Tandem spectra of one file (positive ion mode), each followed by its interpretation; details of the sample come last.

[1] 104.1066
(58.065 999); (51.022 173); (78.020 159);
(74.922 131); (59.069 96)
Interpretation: Ion formula C5H14NO+; adduct and structure open. Likely class: Organonitrogen compounds. Retention time: 3.8 min.
Peaks: m/z 58.065 C3H8N+

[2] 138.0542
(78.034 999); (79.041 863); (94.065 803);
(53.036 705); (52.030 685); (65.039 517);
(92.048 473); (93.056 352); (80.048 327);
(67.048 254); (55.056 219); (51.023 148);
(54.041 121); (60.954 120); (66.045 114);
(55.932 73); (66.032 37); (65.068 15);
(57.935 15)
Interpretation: Ion formula C7H8NO2+; adduct and structure open. Likely class: Pyridines and derivatives. Retention time: 3.8 min.
Peaks: m/z 51.023 C4H3+ | m/z 65.039 C5H5+ | m/z 78.034 C5H4N+ | m/z 80.048 C5H6N+ | m/z 94.065 C6H8N+

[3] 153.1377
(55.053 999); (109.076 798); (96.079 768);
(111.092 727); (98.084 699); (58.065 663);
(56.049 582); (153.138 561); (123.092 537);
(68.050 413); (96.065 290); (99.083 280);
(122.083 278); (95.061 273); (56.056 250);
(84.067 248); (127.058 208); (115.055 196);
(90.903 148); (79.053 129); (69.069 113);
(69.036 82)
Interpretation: Ion formula C9H17N2+; adduct and structure open. Likely class: Azepanes. Retention time: 3.9 min.
Peaks: m/z 55.053 C4H7+ | m/z 56.049 C3H6N+ | m/z 58.065 C3H8N+ | m/z 68.050 C4H6N+ | m/z 69.069 C5H9+ | m/z 79.053 C6H7+ | m/z 95.061 C5H7N2+ | m/z 96.079 C6H10N+ | m/z 109.076 C6H9N2+ | m/z 111.092 C6H11N2+ | m/z 123.092 C7H11N2+ | m/z 153.138 C9H17N2+ precursor

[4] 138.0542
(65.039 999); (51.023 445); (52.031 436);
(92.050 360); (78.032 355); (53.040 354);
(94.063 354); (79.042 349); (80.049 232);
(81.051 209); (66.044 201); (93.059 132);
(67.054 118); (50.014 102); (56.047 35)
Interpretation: Ion formula C7H8NO2+; adduct and structure open. Likely class: Pyridines and derivatives. Retention time: 3.8 min.
Peaks: m/z 51.023 C4H3+ | m/z 53.040 C4H5+ | m/z 65.039 C5H5+ | m/z 67.054 C5H7+ | m/z 78.032 C5H4N+ | m/z 80.049 C5H6N+ | m/z 92.050 C6H6N+

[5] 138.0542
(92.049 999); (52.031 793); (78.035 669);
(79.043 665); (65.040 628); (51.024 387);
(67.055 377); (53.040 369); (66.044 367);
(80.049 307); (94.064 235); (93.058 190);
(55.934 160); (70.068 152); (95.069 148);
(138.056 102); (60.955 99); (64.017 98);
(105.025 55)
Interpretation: Ion formula C7H8NO2+; adduct and structure open. Likely class: Pyridines and derivatives. Retention time: 3.8 min.
Peaks: m/z 51.024 C4H3+ | m/z 64.017 C4H2N+ | m/z 65.040 C5H5+ | m/z 67.055 C5H7+ | m/z 78.035 C5H4N+ | m/z 80.049 C5H6N+ | m/z 92.049 C6H6N+ | m/z 94.064 C6H8N+ | m/z 138.056 C7H8NO2+ precursor

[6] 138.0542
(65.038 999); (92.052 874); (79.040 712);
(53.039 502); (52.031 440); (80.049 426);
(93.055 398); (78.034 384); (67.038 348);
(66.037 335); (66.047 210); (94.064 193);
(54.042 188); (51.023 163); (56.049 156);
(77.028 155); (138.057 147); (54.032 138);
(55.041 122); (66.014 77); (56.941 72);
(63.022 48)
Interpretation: Ion formula C7H8NO2+; adduct and structure open. Likely class: Pyridines and derivatives. Retention time: 3.7 min.
Peaks: m/z 51.023 C4H3+ | m/z 53.039 C4H5+ | m/z 56.049 C3H6N+ | m/z 63.022 C5H3+ | m/z 65.038 C5H5+ | m/z 78.034 C5H4N+ | m/z 80.049 C5H6N+ | m/z 94.064 C6H8N+

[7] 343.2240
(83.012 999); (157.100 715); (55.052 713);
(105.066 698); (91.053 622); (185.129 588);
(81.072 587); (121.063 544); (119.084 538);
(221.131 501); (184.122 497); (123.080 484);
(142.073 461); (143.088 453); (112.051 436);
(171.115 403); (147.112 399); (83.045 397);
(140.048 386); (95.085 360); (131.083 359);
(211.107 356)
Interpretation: Unknown. Retention time: 3.9 min.

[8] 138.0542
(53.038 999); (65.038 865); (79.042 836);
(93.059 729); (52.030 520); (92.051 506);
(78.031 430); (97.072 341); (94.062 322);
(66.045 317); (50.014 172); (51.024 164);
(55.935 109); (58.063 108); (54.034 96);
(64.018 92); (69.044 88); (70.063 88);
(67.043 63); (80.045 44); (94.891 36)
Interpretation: Ion formula C7H8NO2+; adduct and structure open. Likely class: Pyridines and derivatives. Retention time: 3.8 min.
Peaks: m/z 51.024 C4H3+ | m/z 53.038 C4H5+ | m/z 64.018 C4H2N+ | m/z 65.038 C5H5+ | m/z 92.051 C6H6N+

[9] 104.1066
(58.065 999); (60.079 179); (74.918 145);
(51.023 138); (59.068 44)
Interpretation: Ion formula C5H14NO+; adduct and structure open. Likely class: Organonitrogen compounds. Retention time: 3.9 min.
Peaks: m/z 58.065 C3H8N+

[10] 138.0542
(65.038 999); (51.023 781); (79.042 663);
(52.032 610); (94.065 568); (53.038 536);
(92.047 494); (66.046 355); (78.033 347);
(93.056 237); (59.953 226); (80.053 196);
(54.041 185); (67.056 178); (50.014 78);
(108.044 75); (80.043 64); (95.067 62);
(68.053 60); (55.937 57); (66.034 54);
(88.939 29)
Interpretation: Ion formula C7H8NO2+; adduct and structure open. Likely class: Pyridines and derivatives. Retention time: 3.7 min.
Peaks: m/z 51.023 C4H3+ | m/z 53.038 C4H5+ | m/z 65.038 C5H5+ | m/z 66.034 C4H4N+ | m/z 78.033 C5H4N+ | m/z 94.065 C6H8N+ | m/z 108.044 C6H6NO+

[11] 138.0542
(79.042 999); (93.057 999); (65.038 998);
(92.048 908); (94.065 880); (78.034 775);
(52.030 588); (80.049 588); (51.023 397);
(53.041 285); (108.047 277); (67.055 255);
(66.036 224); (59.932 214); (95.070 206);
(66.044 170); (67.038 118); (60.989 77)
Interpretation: Ion formula C7H8NO2+; adduct and structure open. Likely class: Pyridines and derivatives. Retention time: 3.8 min.
Peaks: m/z 51.023 C4H3+ | m/z 65.038 C5H5+ | m/z 67.055 C5H7+ | m/z 78.034 C5H4N+ | m/z 80.049 C5H6N+ | m/z 92.048 C6H6N+ | m/z 94.065 C6H8N+

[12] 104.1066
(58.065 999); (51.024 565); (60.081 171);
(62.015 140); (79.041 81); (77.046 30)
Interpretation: Ion formula C5H14NO+; adduct and structure open. Likely class: Organonitrogen compounds. Retention time: 3.9 min.
Peaks: m/z 58.065 C3H8N+ | m/z 60.081 C3H10N+

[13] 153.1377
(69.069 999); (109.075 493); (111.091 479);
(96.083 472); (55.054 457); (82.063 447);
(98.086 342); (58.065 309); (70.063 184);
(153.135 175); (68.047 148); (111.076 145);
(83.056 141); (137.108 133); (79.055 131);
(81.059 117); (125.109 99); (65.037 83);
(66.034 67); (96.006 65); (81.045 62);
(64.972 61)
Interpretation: Ion formula C9H17N2+; adduct and structure open. Likely class: Azepanes. Retention time: 3.8 min.
Peaks: m/z 55.054 C4H7+ | m/z 58.065 C3H8N+ | m/z 66.034 C4H4N+ | m/z 69.069 C5H9+ | m/z 79.055 C6H7+ | m/z 81.045 C4H5N2+ | m/z 109.075 C6H9N2+ | m/z 111.091 C6H11N2+ | m/z 137.108 C8H13N2+

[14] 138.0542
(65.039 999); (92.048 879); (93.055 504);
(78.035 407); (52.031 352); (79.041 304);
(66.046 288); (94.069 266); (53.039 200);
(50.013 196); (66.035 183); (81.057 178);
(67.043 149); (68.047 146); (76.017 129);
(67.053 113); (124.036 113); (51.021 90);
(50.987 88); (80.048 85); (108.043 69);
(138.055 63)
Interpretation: Ion formula C7H8NO2+; adduct and structure open. Likely class: Pyridines and derivatives. Retention time: 3.8 min.
Peaks: m/z 53.039 C4H5+ | m/z 65.039 C5H5+ | m/z 66.035 C4H4N+ | m/z 67.053 C5H7+ | m/z 80.048 C5H6N+ | m/z 92.048 C6H6N+ | m/z 108.043 C6H6NO+ | m/z 138.055 C7H8NO2+ precursor

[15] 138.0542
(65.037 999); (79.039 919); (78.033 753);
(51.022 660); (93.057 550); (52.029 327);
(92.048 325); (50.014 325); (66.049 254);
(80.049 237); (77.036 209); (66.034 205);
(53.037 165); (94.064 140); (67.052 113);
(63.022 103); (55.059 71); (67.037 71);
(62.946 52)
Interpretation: Ion formula C7H8NO2+; adduct and structure open. Likely class: Pyridines and derivatives. Retention time: 3.7 min.
Peaks: m/z 51.022 C4H3+ | m/z 63.022 C5H3+ | m/z 65.037 C5H5+ | m/z 66.034 C4H4N+ | m/z 78.033 C5H4N+ | m/z 80.049 C5H6N+ | m/z 92.048 C6H6N+ | m/z 94.064 C6H8N+

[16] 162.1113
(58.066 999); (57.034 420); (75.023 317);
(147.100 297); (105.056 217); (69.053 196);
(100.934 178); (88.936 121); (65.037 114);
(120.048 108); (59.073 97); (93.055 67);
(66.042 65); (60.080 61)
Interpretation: Ion formula C7H16NO3+; adduct and structure open. Retention time: 3.7 min.
Peaks: m/z 57.034 C3H5O+ | m/z 58.066 C3H8N+ | m/z 60.080 C3H10N+ | m/z 65.037 C5H5+ | m/z 93.055 C3H9O3+

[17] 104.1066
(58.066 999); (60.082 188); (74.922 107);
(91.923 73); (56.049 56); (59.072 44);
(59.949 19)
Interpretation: Best structure, with high confidence: Choline, C[N+](C)(C)CCO (C5H14NO, [M]+). Likely class: Organonitrogen compounds. Retention time: 3.8 min.
Candidates for C5H14NO [M]+, with the chance of each: Choline, C[N+](C)(C)CCO, p=91% | something else, p=9%
Peaks: m/z 56.049 C3H6N+ | m/z 58.066 C3H8N+ dimethyliminium | m/z 60.082 C3H10N+ protonated trimethylamine

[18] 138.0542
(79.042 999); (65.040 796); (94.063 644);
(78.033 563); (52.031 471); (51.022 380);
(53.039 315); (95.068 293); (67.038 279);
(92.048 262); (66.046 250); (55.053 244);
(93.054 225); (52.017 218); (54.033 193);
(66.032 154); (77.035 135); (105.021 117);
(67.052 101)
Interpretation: Ion formula C7H8NO2+; adduct and structure open. Likely class: Pyridines and derivatives. Retention time: 3.9 min.
Peaks: m/z 51.022 C4H3+ | m/z 52.017 C3H2N+ | m/z 53.039 C4H5+ | m/z 54.033 C3H4N+ | m/z 55.053 C4H7+ | m/z 66.032 C4H4N+ | m/z 78.033 C5H4N+

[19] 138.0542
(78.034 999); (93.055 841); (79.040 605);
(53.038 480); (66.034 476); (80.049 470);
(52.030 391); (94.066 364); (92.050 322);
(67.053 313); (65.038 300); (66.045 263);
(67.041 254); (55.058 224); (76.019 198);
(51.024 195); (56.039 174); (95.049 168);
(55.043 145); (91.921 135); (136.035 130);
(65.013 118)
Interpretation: Ion formula C7H8NO2+; adduct and structure open. Likely class: Pyridines and derivatives. Retention time: 3.8 min.
Peaks: m/z 51.024 C4H3+ | m/z 53.038 C4H5+ | m/z 65.038 C5H5+ | m/z 66.034 C4H4N+ | m/z 67.053 C5H7+ | m/z 78.034 C5H4N+ | m/z 80.049 C5H6N+ | m/z 92.050 C6H6N+ | m/z 94.066 C6H8N+ | m/z 95.049 C6H7O+

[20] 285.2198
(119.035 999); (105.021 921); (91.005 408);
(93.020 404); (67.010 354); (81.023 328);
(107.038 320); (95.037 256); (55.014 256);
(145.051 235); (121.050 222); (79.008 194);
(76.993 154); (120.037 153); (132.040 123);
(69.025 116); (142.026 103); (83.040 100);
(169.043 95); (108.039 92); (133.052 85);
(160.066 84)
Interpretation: Not annotated. Retention time: 3.9 min.

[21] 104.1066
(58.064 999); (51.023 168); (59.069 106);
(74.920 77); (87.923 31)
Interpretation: Ion formula C5H14NO+; adduct and structure open. Likely class: Organonitrogen compounds. Retention time: 3.9 min.
Peaks: m/z 58.064 C3H8N+

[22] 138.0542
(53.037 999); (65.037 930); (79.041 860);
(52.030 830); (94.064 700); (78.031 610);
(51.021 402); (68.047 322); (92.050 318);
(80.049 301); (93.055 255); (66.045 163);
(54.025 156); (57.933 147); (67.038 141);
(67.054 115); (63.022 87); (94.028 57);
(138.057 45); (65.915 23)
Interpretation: Ion formula C7H8NO2+; adduct and structure open. Likely class: Pyridines and derivatives. Retention time: 3.8 min.
Peaks: m/z 53.037 C4H5+ | m/z 63.022 C5H3+ | m/z 67.054 C5H7+ | m/z 80.049 C5H6N+ | m/z 92.050 C6H6N+ | m/z 94.028 C5H4NO+ | m/z 94.064 C6H8N+

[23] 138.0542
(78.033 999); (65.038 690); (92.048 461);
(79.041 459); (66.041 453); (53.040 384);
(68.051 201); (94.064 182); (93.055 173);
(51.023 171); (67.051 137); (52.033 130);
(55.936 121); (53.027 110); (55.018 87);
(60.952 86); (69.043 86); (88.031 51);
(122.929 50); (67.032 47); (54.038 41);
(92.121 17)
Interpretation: Ion formula C7H8NO2+; adduct and structure open. Likely class: Pyridines and derivatives. Retention time: 3.9 min.
Peaks: m/z 51.023 C4H3+ | m/z 53.040 C4H5+ | m/z 55.018 C3H3O+ | m/z 65.038 C5H5+ | m/z 68.051 C4H6N+ | m/z 78.033 C5H4N+ | m/z 92.048 C6H6N+ | m/z 94.064 C6H8N+

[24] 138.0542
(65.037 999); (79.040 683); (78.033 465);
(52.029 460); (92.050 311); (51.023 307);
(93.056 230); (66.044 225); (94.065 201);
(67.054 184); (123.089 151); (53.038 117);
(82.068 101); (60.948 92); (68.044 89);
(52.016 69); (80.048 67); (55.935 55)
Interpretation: Ion formula C7H8NO2+; adduct and structure open. Likely class: Pyridines and derivatives. Retention time: 3.7 min.
Peaks: m/z 51.023 C4H3+ | m/z 53.038 C4H5+ | m/z 65.037 C5H5+ | m/z 67.054 C5H7+ | m/z 78.033 C5H4N+ | m/z 80.048 C5H6N+ | m/z 92.050 C6H6N+ | m/z 94.065 C6H8N+

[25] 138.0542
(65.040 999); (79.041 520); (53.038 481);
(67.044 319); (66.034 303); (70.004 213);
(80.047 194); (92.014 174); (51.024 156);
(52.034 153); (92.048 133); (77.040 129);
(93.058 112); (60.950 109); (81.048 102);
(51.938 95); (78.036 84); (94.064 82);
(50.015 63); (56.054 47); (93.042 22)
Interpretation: Ion formula C7H8NO2+; adduct and structure open. Likely class: Pyridines and derivatives. Retention time: 3.7 min.
Peaks: m/z 51.024 C4H3+ | m/z 53.038 C4H5+ | m/z 65.040 C5H5+ | m/z 66.034 C4H4N+ | m/z 77.040 C6H5+ | m/z 94.064 C6H8N+

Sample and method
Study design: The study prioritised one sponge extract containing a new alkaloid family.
Method: UPLC-QTOF MS/MS, Agilent 6545
Run type: standard
Title: Marine Specimens Lab
MassIVE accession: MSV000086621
